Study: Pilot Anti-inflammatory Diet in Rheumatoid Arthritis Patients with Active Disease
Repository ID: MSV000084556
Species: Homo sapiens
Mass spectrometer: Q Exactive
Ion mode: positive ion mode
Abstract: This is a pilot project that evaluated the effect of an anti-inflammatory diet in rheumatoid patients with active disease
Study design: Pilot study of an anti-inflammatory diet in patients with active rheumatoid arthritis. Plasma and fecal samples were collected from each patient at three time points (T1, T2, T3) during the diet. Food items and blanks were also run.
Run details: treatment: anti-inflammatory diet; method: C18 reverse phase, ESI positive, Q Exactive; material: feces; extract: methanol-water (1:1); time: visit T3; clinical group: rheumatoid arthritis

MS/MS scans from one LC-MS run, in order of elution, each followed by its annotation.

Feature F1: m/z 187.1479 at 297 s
strong (>30%): 187.148 [C14H19+ (precursor)] 145.101 [C11H13+ (C3H6 lost)]
medium (5-30%): 131.086 [C10H11+ (C4H8 lost)] 159.117 [C12H15+ (C2H4 lost)] 105.071 [C8H9+ (C6H10 lost)] 84.960 119.086 [C9H11+ (C5H8 lost)] 117.070 [C9H9+ (C5H10 lost)]
weak (<5%): 93.070 [C7H9+ (C7H10 lost)] 177.019 95.086 [C7H11+ (C7H8 lost)] 107.086 [C8H11+ (C6H8 lost)] 159.008 141.821 79.055 [C6H7+] 182.992 67.055 [C5H7+] 68.041
Interpretation: The ion is C14H19+. (p = 1.00)

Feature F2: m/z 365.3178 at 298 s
strong (>30%): 365.318 [C22H41N2O2+ (precursor)]
medium (5-30%): 95.086 [C7H11+] 81.071 [C6H9+] 69.071 [C5H9+] 255.210 [C19H27+] 107.086 [C8H11+] 109.102 [C8H13+] 121.102 [C9H13+] 67.055 [C5H7+] 149.133 [C11H17+]
weak (<5%): 161.133 [C12H17+] 145.101 [C11H13+] 87.056 [C3H7N2O+] 93.071 [C7H9+] 119.086 [C9H11+] 81.034 [C5H5O+] 147.117 [C11H15+] 163.149 [C12H19+] 83.086 [C6H11+] 123.117 [C9H15+] 241.195 133.101 [C10H13+] 213.165 135.117 [C10H15+] 269.227 [C20H29+ (C2H12N2O2 lost)] 131.086 [C10H11+] 55.055 [C4H7+] 185.132 97.102 [C7H13+] 203.180 [C15H23+] 57.071 [C4H9+] 159.117 [C12H15+] 283.243 [C21H31+ (CH10N2O2 lost)] 227.180 85.029 [C4H5O2+] 347.307 [C22H39N2O+ (H2O lost)]
Interpretation: Formula only (level 4): ion C22H41N2O2+; adduct uncertain.

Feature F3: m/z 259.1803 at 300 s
strong (>30%): 259.181 [C16H23N2O+ (precursor)]
medium (5-30%): 134.097 [C9H12N+] 122.097 [C8H12N+] 188.107 [C12H14NO+ (C4H9N lost)] 230.141 [C14H18N2O+•] 225.133 136.113 [C9H14N+] 242.153
weak (<5%): 95.086 [C7H11+] 147.117 [C11H15+] 215.119 [C13H15N2O+ (C3H8 lost)] 138.092 [C8H12NO+] 161.133 [C12H17+ (C4H6N2O lost)] 121.102 [C9H13+] 107.086 [C8H11+] 93.070 [C7H9+] 133.102 [C10H13+] 81.071 [C6H9+] 109.102 [C8H13+] 202.124 [C13H16NO+ (C3H7N lost)] 135.117 [C10H15+] 67.055 [C5H7+] 69.071 [C5H9+] 76.076 [C3H10NO+] 175.148 [C13H19+ (C3H4N2O lost)] 207.123 145.101 [C11H13+] 119.086 [C9H11+] 149.132 [C11H17+] 244.156 91.055 [C7H7+] 216.142 213.164 58.066 [C3H8N+] 199.150 135.105
Interpretation: The ion is C16H23N2O+. (p = 0.95).
Ranked candidates for C16H22N2O [M+H]+: CCC1=C(C)C(=O)NC1=Cc1[nH]c(C)c(CC)c1C (11%); other (89%)

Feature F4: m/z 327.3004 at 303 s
strong (>30%): 145.134 [C7H17N2O+] 128.107 [C7H14NO+] 86.097 [C5H12N+] 327.301 [C19H39N2O2+ (precursor)]
medium (5-30%): 268.264 [C17H34NO+ (C2H5NO lost)] 285.290 [C17H37N2O+ (C2H2O lost)]
weak (<5%): 72.045 [C3H6NO+]
Interpretation: Ion C19H39N2O2+, likely [M+H]+ of C19H38N2O2; structure open. Likely class: Carboximidic acids and derivatives. (p = 0.98).
Ranked candidates for C19H38N2O2 [M+H]+: CCCCCCCCCCCC(=O)NCCCCCNC(C)=O (in silico) (21%); other (79%)

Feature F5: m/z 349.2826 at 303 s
strong (>30%): 349.282 [C19H38N2NaO2+ (precursor)]
medium (5-30%): 81.071 [C6H9+] 331.265
weak (<5%): 119.086 [C9H11+] 95.086 [C7H11+] 69.071 [C5H9+] 131.086 [C10H11+] 79.055 [C6H7+] 67.055 [C5H7+] 72.907 136.973 52.001
Interpretation: Ion C19H38N2NaO2+, likely [M+Na]+ of C19H38N2O2; structure open. Another ion of the same compound would help confirm this. (p = 0.92)
